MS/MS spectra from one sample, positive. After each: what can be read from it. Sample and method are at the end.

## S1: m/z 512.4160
- Strong, over 25%: 89.059 [C4H9O2+] / 133.086 [C6H13O3+] / 327.202 [C14H31O8+]
- Weak, up to 25%: 177.112 [C8H17O4+] / 283.176 [C12H27O7+] / 239.149 [C10H23O6+] / 87.044 / 221.139
Result: Likely formula C26H54O8 ([M+NH4]+, ion C26H58NO8+). Likely class: Organooxygen compounds. Estimated probability 0.96. Retention time: 12.3 min.
Structure candidates for C26H54O8 [M+NH4]+, most likely first: Dodecylheptaglycol, CCCCCCCCCCCCOCCOCCOCCOCCOCCOCCOCCO (0.30); CCCCCCCCCCC(C)OCCOCCOCCOCCOCCOCCOCCO (in silico) (0.05); not listed (0.65)

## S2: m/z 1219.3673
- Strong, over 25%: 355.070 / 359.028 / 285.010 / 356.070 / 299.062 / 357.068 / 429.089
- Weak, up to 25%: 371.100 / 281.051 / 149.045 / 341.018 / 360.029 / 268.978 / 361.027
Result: Unassigned. Retention time: 12.5 min.

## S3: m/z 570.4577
- Strong, over 25%: 89.060 [C4H9O2+] / 133.086 [C6H13O3+] / 371.227 [C16H35O9+]
- Weak, up to 25%: 177.112 [C8H17O4+] / 87.044 [C4H7O2+] / 283.175 / 327.201
Result: Likely formula C29H60O9 ([M+NH4]+, ion C29H64NO9+). Likely class: Organooxygen compounds. Estimated probability 0.96. Retention time: 12.4 min.
Structure candidates for C29H60O9 [M+NH4]+, most likely first: CCCCCCCCCCCC(C)OCCOCCOCCOCCOCCOCCOCCOCCO (0.26); CCCCCCCCCCCCCOCCOCCOCCOCCOCCOCCOCCOCCO (0.14); CCCCCCCCCCC(CC)OCCOCCOCCOCCOCCOCCOCCOCCO (in silico) (0.04); CCCCCCC(CCCCCC)OCCOCCOCCOCCOCCOCCOCCOCCO (in silico) (0.03); not listed (0.53)

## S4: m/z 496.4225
- Strong, over 25%: 89.060 / 283.175 [C12H27O7+] / 133.086
- Weak, up to 25%: 177.112 / 195.123 [C8H19O5+] / 239.149 [C10H23O6+]
Result: Likely formula C26H54O7 ([M+NH4]+, ion C26H58NO7+). Likely class: Organooxygen compounds. Estimated probability 0.92. Retention time: 12.4 min.
Structure candidates for C26H54O7 [M+NH4]+, most likely first: 3,6,9,12,15,18-Hexaoxadotriacontan-1-ol, CCCCCCCCCCCCCCOCCOCCOCCOCCOCCOCCO (0.30); CCCCCCCCCCCCC(C)OCCOCCOCCOCCOCCOCCO (in silico) (0.07); not listed (0.63)

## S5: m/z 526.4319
- Strong, over 25%: 89.060 / 133.086 / 327.202 [C14H31O8+]
- Weak, up to 25%: 177.112 / 283.176 [C12H27O7+] / 239.149 [C10H23O6+] / 221.139 / 87.044
Result: Likely formula C27H56O8 ([M+NH4]+, ion C27H60NO8+). Estimated probability 0.99. Retention time: 12.4 min.
Structure candidates for C27H56O8 [M+NH4]+, most likely first: CCCCCCCCCCCCCOCCOCCOCCOCCOCCOCCOCCO (0.19); CCCCCCCCCCCC(C)OCCOCCOCCOCCOCCOCCOCCO (in silico) (0.10); not listed (0.71)

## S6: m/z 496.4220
- Strong, over 25%: 89.060 / 283.175 [C12H27O7+] / 133.086
- Weak, up to 25%: 177.112 / 195.123 [C8H19O5+] / 239.149 [C10H23O6+]
Result: Likely formula C26H54O7 ([M+NH4]+, ion C26H58NO7+). Estimated probability 0.92. Retention time: 12.2 min.
Structure candidates for C26H54O7 [M+NH4]+, most likely first: 3,6,9,12,15,18-Hexaoxadotriacontan-1-ol, CCCCCCCCCCCCCCOCCOCCOCCOCCOCCOCCO (0.30); CCCCCCCCCCCCC(C)OCCOCCOCCOCCOCCOCCO (in silico) (0.07); not listed (0.63)

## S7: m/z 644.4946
- Strong, over 25%: 89.059 [C4H9O2+] / 133.086 [C6H13O3+] / 459.280 [C20H43O11+]
- Weak, up to 25%: 177.112 [C8H17O4+] / 87.044 [C4H7O2+] / 221.138 [C10H21O5+]
Result: Level 3: related to the [M+NH4]+ ion of Polidocanol, CCCCCCCCCCCCOCCOCCOCCOCCOCCOCCOCCOCCOCCO, with +C2H4O (+44.0262 Da). Formula C32H66O11, [M+NH4]+. The scaffold is a hypothesis. Retention time: 12.1 min.

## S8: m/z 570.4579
- Strong, over 25%: 89.060 [C4H9O2+] / 133.086 [C6H13O3+] / 371.227 [C16H35O9+]
- Weak, up to 25%: 177.112 [C8H17O4+] / 87.044 [C4H7O2+] / 283.175 [C12H27O7+] / 327.201 [C14H31O8+]
Result: Likely formula C29H60O9 ([M+NH4]+, ion C29H64NO9+). Likely class: Organooxygen compounds. Estimated probability 0.96. Retention time: 12.5 min.
Structure candidates for C29H60O9 [M+NH4]+, most likely first: CCCCCCCCCCCC(C)OCCOCCOCCOCCOCCOCCOCCOCCO (0.26); CCCCCCCCCCCCCOCCOCCOCCOCCOCCOCCOCCOCCO (0.14); CCCCCCCCCCC(CC)OCCOCCOCCOCCOCCOCCOCCOCCO (in silico) (0.04); CCCCCCC(CCCCCC)OCCOCCOCCOCCOCCOCCOCCOCCO (in silico) (0.03); not listed (0.53)

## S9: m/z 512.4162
- Strong, over 25%: 89.060 [C4H9O2+] / 133.086 [C6H13O3+] / 327.201 [C14H31O8+]
- Weak, up to 25%: 177.112 [C8H17O4+] / 283.175 [C12H27O7+] / 239.149 [C10H23O6+] / 87.044
Result: Likely formula C26H54O8 ([M+NH4]+, ion C26H58NO8+). Likely class: Organooxygen compounds. Estimated probability 0.96. Retention time: 12.4 min.
Structure candidates for C26H54O8 [M+NH4]+, most likely first: Dodecylheptaglycol, CCCCCCCCCCCCOCCOCCOCCOCCOCCOCCOCCO (0.30); CCCCCCCCCCC(C)OCCOCCOCCOCCOCCOCCOCCO (in silico) (0.05); not listed (0.65)

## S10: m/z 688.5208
- Strong, over 25%: 89.059 [C4H9O2+] / 133.086 [C6H13O3+]
- Weak, up to 25%: 503.306 [C22H47O12+] / 177.112 [C8H17O4+] / 87.044 [C4H7O2+] / 221.138 [C10H21O5+]
Result: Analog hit: Polidocanol | CCCCCCCCCCCCOCCOCCOCCOCCOCCOCCOCCOCCOCCO | [M+NH4]+ | delta +88.0524 | +C4H8O2. So [M+NH4]+ of C34H70O12. The scaffold is a hypothesis. Retention time: 12.1 min.

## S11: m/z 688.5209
- Strong, over 25%: 89.060 [C4H9O2+] / 133.086 [C6H13O3+] / 503.306 [C22H47O12+]
- Weak, up to 25%: 177.112 [C8H17O4+] / 87.044 [C4H7O2+] / 221.139 [C10H21O5+] / 131.070 [C6H11O3+] / 688.520 [precursor]
Result: Level 3: related to the [M+NH4]+ ion of Polidocanol, CCCCCCCCCCCCOCCOCCOCCOCCOCCOCCOCCOCCOCCO, with +C4H8O2 (+88.0524 Da). So [M+NH4]+ of C34H70O12. The link is tentative. Retention time: 12.3 min.

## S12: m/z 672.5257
- Strong, over 25%: 89.060 [C4H9O2+] / 133.086 [C6H13O3+] / 459.280 [C20H43O11+]
- Weak, up to 25%: 177.112 [C8H17O4+] / 87.044 [C4H7O2+] / 221.138 / 131.070
Result: Likely formula C34H70O11 ([M+NH4]+, ion C34H74NO11+). Likely class: Organooxygen compounds. Estimated probability 0.93. Retention time: 12.2 min.
Structure candidates for C34H70O11 [M+NH4]+, most likely first: CCCCCCCCCCCCCCOCCOCCOCCOCCOCCOCCOCCOCCOCCOCCO (0.28); CCCCCCCCCCCCC(C)OCCOCCOCCOCCOCCOCCOCCOCCOCCOCCO (in silico) (0.05); not listed (0.67)

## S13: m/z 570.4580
- Strong, over 25%: 89.060 [C4H9O2+] / 133.086 [C6H13O3+] / 371.228 [C16H35O9+]
- Weak, up to 25%: 177.112 [C8H17O4+] / 87.044 [C4H7O2+] / 283.176 [C12H27O7+] / 327.202 [C14H31O8+] / 221.139
Result: Likely formula C29H60O9 ([M+NH4]+, ion C29H64NO9+). Likely class: Organooxygen compounds. Estimated probability 0.96. Retention time: 12.3 min.
Structure candidates for C29H60O9 [M+NH4]+, most likely first: CCCCCCCCCCCC(C)OCCOCCOCCOCCOCCOCCOCCOCCO (0.26); CCCCCCCCCCCCCOCCOCCOCCOCCOCCOCCOCCOCCO (0.14); CCCCCCCCCCC(CC)OCCOCCOCCOCCOCCOCCOCCOCCO (in silico) (0.04); CCCCCCC(CCCCCC)OCCOCCOCCOCCOCCOCCOCCOCCO (in silico) (0.03); not listed (0.53)

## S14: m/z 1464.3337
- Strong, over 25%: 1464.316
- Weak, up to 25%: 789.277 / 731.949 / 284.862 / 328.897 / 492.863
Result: No annotation. Retention time: 12.3 min.

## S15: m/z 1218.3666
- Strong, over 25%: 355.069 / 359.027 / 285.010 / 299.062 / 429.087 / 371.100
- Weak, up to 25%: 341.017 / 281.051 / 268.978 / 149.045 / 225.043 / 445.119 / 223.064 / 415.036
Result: No annotation. Retention time: 12.2 min.

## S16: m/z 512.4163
- Strong, over 25%: 89.059 [C4H9O2+] / 133.086 [C6H13O3+] / 327.201 [C14H31O8+]
- Weak, up to 25%: 177.112 [C8H17O4+] / 283.175 [C12H27O7+] / 239.149 [C10H23O6+] / 87.044
Result: Likely formula C26H54O8 ([M+NH4]+, ion C26H58NO8+). Likely class: Organooxygen compounds. Estimated probability 0.96. Retention time: 12.1 min.
Structure candidates for C26H54O8 [M+NH4]+, most likely first: Dodecylheptaglycol, CCCCCCCCCCCCOCCOCCOCCOCCOCCOCCOCCO (0.30); CCCCCCCCCCC(C)OCCOCCOCCOCCOCCOCCOCCO (in silico) (0.05); not listed (0.65)

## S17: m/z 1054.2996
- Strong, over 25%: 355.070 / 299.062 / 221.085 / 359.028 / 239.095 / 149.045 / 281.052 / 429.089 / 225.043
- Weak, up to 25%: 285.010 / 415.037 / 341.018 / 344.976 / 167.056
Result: Unassigned. Retention time: 12.2 min.

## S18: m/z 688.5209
- Strong, over 25%: 89.060 [C4H9O2+] / 133.086 [C6H13O3+]
- Weak, up to 25%: 503.307 [C22H47O12+] / 177.112 [C8H17O4+] / 87.044 [C4H7O2+] / 221.139 [C10H21O5+] / 283.176 / 131.070 [C6H11O3+]
Result: Level 3: related to the [M+NH4]+ ion of Polidocanol, CCCCCCCCCCCCOCCOCCOCCOCCOCCOCCOCCOCCOCCO, with +C4H8O2 (+88.0524 Da). Likely C34H70O12, observed as [M+NH4]+. The link is tentative. Retention time: 12.4 min.

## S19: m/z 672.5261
- Strong, over 25%: 89.059 [C4H9O2+] / 133.086 [C6H13O3+]
- Weak, up to 25%: 460.285 / 459.281 [C20H43O11+] / 90.063 / 177.112 [C8H17O4+] / 134.089 / 87.044 [C4H7O2+] / 178.116
Result: Likely formula C34H70O11 ([M+NH4]+, ion C34H74NO11+). Estimated probability 0.91. Retention time: 12.3 min.
Structure candidates for C34H70O11 [M+NH4]+, most likely first: CCCCCCCCCCCCCCOCCOCCOCCOCCOCCOCCOCCOCCOCCOCCO (0.28); CCCCCCCCCCCCC(C)OCCOCCOCCOCCOCCOCCOCCOCCOCCOCCO (in silico) (0.05); not listed (0.67)

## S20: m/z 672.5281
- Strong, over 25%: 89.060 [C4H9O2+] / 133.086 [C6H13O3+] / 459.280 [C20H43O11+]
- Weak, up to 25%: 177.112 [C8H17O4+] / 87.044 [C4H7O2+] / 221.139 / 415.254 / 672.525 [precursor]
Result: Likely formula C34H70O11 ([M+NH4]+, ion C34H74NO11+). Estimated probability 0.93. Retention time: 12.4 min.
Structure candidates for C34H70O11 [M+NH4]+, most likely first: CCCCCCCCCCCCCCOCCOCCOCCOCCOCCOCCOCCOCCOCCOCCO (0.28); CCCCCCCCCCCCC(C)OCCOCCOCCOCCOCCOCCOCCOCCOCCOCCO (in silico) (0.05); not listed (0.67)

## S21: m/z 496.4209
- Strong, over 25%: 89.060 / 283.175 [C12H27O7+] / 133.086
- Weak, up to 25%: 177.112 / 239.149 [C10H23O6+] / 195.123 [C8H19O5+]
Result: Likely formula C26H54O7 ([M+NH4]+, ion C26H58NO7+). Estimated probability 0.92. Retention time: 12.3 min.
Structure candidates for C26H54O7 [M+NH4]+, most likely first: 3,6,9,12,15,18-Hexaoxadotriacontan-1-ol, CCCCCCCCCCCCCCOCCOCCOCCOCCOCCOCCO (0.30); CCCCCCCCCCCCC(C)OCCOCCOCCOCCOCCOCCO (in silico) (0.07); not listed (0.63)

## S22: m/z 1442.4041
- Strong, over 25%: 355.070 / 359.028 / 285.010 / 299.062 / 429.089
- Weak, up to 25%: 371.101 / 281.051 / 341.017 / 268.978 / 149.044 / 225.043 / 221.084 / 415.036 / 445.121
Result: Unassigned. Retention time: 12.2 min.

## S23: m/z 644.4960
- Strong, over 25%: 89.059 [C4H9O2+] / 133.086 [C6H13O3+] / 459.280 [C20H43O11+]
- Weak, up to 25%: 177.112 [C8H17O4+] / 87.044 [C4H7O2+] / 221.139 [C10H21O5+]
Result: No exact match. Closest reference: Polidocanol, CCCCCCCCCCCCOCCOCCOCCOCCOCCOCCOCCOCCOCCO ([M+NH4]+ 600.4681), shifted by +44.0262 (+C2H4O). Likely C32H66O11, observed as [M+NH4]+. The link is tentative. Retention time: 12.2 min.

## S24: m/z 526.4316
- Strong, over 25%: 89.060 / 133.086 / 327.201 [C14H31O8+]
- Weak, up to 25%: 177.112 / 283.175 [C12H27O7+] / 239.149 [C10H23O6+] / 87.044
Result: Likely formula C27H56O8 ([M+NH4]+, ion C27H60NO8+). Likely class: Organooxygen compounds. Estimated probability 0.99. Retention time: 12.2 min.
Structure candidates for C27H56O8 [M+NH4]+, most likely first: CCCCCCCCCCCCCOCCOCCOCCOCCOCCOCCOCCO (0.19); CCCCCCCCCCCC(C)OCCOCCOCCOCCOCCOCCOCCO (in silico) (0.10); not listed (0.71)

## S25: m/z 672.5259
- Strong, over 25%: 89.060 [C4H9O2+] / 133.086 [C6H13O3+] / 459.280 [C20H43O11+]
- Weak, up to 25%: 177.112 [C8H17O4+] / 87.044 [C4H7O2+] / 221.139 / 672.523 [precursor]
Result: Likely formula C34H70O11 ([M+NH4]+, ion C34H74NO11+). Likely class: Organooxygen compounds. Estimated probability 0.93. Retention time: 12.3 min.
Structure candidates for C34H70O11 [M+NH4]+, most likely first: CCCCCCCCCCCCCCOCCOCCOCCOCCOCCOCCOCCOCCOCCOCCO (0.28); CCCCCCCCCCCCC(C)OCCOCCOCCOCCOCCOCCOCCOCCOCCOCCO (in silico) (0.05); not listed (0.67)

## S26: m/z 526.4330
- Strong, over 25%: 89.060 / 133.086 / 327.202 [C14H31O8+]
- Weak, up to 25%: 177.112 / 239.149 [C10H23O6+] / 283.176 [C12H27O7+] / 87.044
Result: Likely formula C27H56O8 ([M+NH4]+, ion C27H60NO8+). Likely class: Organooxygen compounds. Estimated probability 0.99. Retention time: 12.5 min.
Structure candidates for C27H56O8 [M+NH4]+, most likely first: CCCCCCCCCCCCCOCCOCCOCCOCCOCCOCCOCCO (0.19); CCCCCCCCCCCC(C)OCCOCCOCCOCCOCCOCCOCCO (in silico) (0.10); not listed (0.71)

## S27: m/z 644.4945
- Strong, over 25%: 89.060 [C4H9O2+] / 133.086 [C6H13O3+] / 459.280 [C20H43O11+]
- Weak, up to 25%: 177.112 [C8H17O4+] / 87.044 [C4H7O2+] / 221.139 [C10H21O5+]
Result: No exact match. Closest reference: Polidocanol, CCCCCCCCCCCCOCCOCCOCCOCCOCCOCCOCCOCCOCCO ([M+NH4]+ 600.4681), shifted by +44.0262 (+C2H4O). Formula C32H66O11, [M+NH4]+. The formula is firmer than the structure. Retention time: 12.3 min.

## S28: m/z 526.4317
- Strong, over 25%: 89.059 / 133.086 / 327.201 [C14H31O8+]
- Weak, up to 25%: 177.112 / 239.149 [C10H23O6+] / 283.176 [C12H27O7+] / 87.044
Result: Likely formula C27H56O8 ([M+NH4]+, ion C27H60NO8+). Estimated probability 0.99. Retention time: 12.3 min.
Structure candidates for C27H56O8 [M+NH4]+, most likely first: CCCCCCCCCCCCCOCCOCCOCCOCCOCCOCCOCCO (0.19); CCCCCCCCCCCC(C)OCCOCCOCCOCCOCCOCCOCCO (in silico) (0.10); not listed (0.71)

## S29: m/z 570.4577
- Strong, over 25%: 89.060 [C4H9O2+] / 133.086 [C6H13O3+] / 371.227 [C16H35O9+]
- Weak, up to 25%: 177.112 [C8H17O4+] / 283.175 [C12H27O7+] / 87.044 [C4H7O2+] / 327.201
Result: Likely formula C29H60O9 ([M+NH4]+, ion C29H64NO9+). Estimated probability 0.96. Retention time: 12.2 min.
Structure candidates for C29H60O9 [M+NH4]+, most likely first: CCCCCCCCCCCC(C)OCCOCCOCCOCCOCCOCCOCCOCCO (0.26); CCCCCCCCCCCCCOCCOCCOCCOCCOCCOCCOCCOCCO (0.14); CCCCCCCCCCC(CC)OCCOCCOCCOCCOCCOCCOCCOCCO (in silico) (0.04); CCCCCCC(CCCCCC)OCCOCCOCCOCCOCCOCCOCCOCCO (in silico) (0.03); not listed (0.53)

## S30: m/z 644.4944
- Strong, over 25%: 89.059 [C4H9O2+] / 133.086 [C6H13O3+] / 459.280 [C20H43O11+]
- Weak, up to 25%: 177.112 [C8H17O4+] / 87.044 [C4H7O2+] / 221.139 [C10H21O5+]
Result: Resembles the [M+NH4]+ spectrum of Polidocanol (CCCCCCCCCCCCOCCOCCOCCOCCOCCOCCOCCOCCOCCO, m/z 600.4681); the precursor differs by +C2H4O. Formula C32H66O11, [M+NH4]+. Treat the relationship as a lead only. Retention time: 12.5 min.

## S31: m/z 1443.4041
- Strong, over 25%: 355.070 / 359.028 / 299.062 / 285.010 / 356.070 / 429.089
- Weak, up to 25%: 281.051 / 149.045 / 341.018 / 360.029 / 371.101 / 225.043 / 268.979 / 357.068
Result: Unknown. Retention time: 12.1 min.

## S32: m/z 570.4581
- Strong, over 25%: 89.060 [C4H9O2+] / 133.086 [C6H13O3+] / 371.227 [C16H35O9+]
- Weak, up to 25%: 177.112 [C8H17O4+] / 87.044 [C4H7O2+] / 283.176 [C12H27O7+] / 327.201
Result: Likely formula C29H60O9 ([M+NH4]+, ion C29H64NO9+). Likely class: Organooxygen compounds. Estimated probability 0.96. Retention time: 12.1 min.
Structure candidates for C29H60O9 [M+NH4]+, most likely first: CCCCCCCCCCCC(C)OCCOCCOCCOCCOCCOCCOCCOCCO (0.26); CCCCCCCCCCCCCOCCOCCOCCOCCOCCOCCOCCOCCO (0.14); CCCCCCCCCCC(CC)OCCOCCOCCOCCOCCOCCOCCOCCO (in silico) (0.04); CCCCCCC(CCCCCC)OCCOCCOCCOCCOCCOCCOCCOCCO (in silico) (0.03); not listed (0.53)

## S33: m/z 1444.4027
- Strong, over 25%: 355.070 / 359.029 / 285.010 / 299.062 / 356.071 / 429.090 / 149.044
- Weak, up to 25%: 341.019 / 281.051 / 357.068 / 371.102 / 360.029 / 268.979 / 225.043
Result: No annotation. Retention time: 12.4 min.

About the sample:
Sample origin: Amycolatopsis japonicum
Acquired on: Orbitrap ID-X
Preparation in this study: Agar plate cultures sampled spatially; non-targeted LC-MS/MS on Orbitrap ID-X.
Run details: setting: agar plate
Title: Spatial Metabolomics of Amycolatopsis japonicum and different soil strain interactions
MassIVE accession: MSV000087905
